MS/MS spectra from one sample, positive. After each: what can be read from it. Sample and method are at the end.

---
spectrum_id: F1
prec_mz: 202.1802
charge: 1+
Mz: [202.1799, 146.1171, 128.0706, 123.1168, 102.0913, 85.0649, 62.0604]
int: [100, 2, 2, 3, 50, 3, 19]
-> 4-Hydroxy-1-(2-hydroxyethyl)-2,2,6,6-tetramethylpiperidine, C11H23NO2, [M+H]+, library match (level 2). SMILES CC1(C)CC(O)CC(C)(C)N1CCO. Retention 0.4 min.
Annotated peaks: 202.1799: precursor; 146.1171: C7H16NO2+ (loss of C4H8); 123.1168: C9H15+ (loss of C2H9NO2); 102.0913: C5H12NO+; 85.0649: C5H9O+; 62.0604: C2H8NO+

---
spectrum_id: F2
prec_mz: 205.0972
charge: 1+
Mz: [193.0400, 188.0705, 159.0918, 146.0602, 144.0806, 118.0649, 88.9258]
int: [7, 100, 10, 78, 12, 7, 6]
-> [M+H]+, C11H12N2O2, c12ccccc1c(CC(N)C(=O)O)c[nH]2, Tryptophan [level 2] Could also be O=C(O)CNCc1c[nH]c2ccccc12. Class: Indoles and derivatives. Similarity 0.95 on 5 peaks. Retention 0.9 min.
Annotated peaks: 188.0705: C11H10NO2+ (loss of NH3); 159.0918: C10H11N2+ (loss of CH2O2); 146.0602: C9H8NO+ (loss of C2H5NO); 144.0806: C10H10N+ (loss of CH3NO2); 118.0649: C8H8N+ (loss of C3H5NO2)

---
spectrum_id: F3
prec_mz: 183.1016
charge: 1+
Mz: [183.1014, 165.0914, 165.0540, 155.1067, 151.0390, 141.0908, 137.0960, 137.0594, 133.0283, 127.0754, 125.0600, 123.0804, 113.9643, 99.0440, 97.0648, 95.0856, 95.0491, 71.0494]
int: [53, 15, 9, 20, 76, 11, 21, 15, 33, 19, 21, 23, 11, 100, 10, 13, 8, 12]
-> The ion is C10H15O3+. Retention 1.5 min.
Annotated peaks: 183.1014: precursor; 165.0914: C10H13O2+ (loss of H2O); 155.1067: C9H15O2+ (loss of CO); 141.0908: C8H13O2+ (loss of C2H2O); 137.0960: C9H13O+ (loss of CH2O2); 137.0594: C8H9O2+ (loss of C2H6O); 127.0754: C7H11O2+ (loss of C3H4O); 125.0600: C7H9O2+ (loss of C3H6O); 123.0804: C8H11O+ (loss of C2H4O2); 99.0440: C5H7O2+ (loss of C5H8O); 97.0648: C6H9O+ (loss of C4H6O2); 95.0856: C7H11+ (loss of C3H4O3); 95.0491: C6H7O+ (loss of C4H8O2); 71.0494: C4H7O+

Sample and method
Source given for the study: environmental samples
MS platform: Q Exactive
Method: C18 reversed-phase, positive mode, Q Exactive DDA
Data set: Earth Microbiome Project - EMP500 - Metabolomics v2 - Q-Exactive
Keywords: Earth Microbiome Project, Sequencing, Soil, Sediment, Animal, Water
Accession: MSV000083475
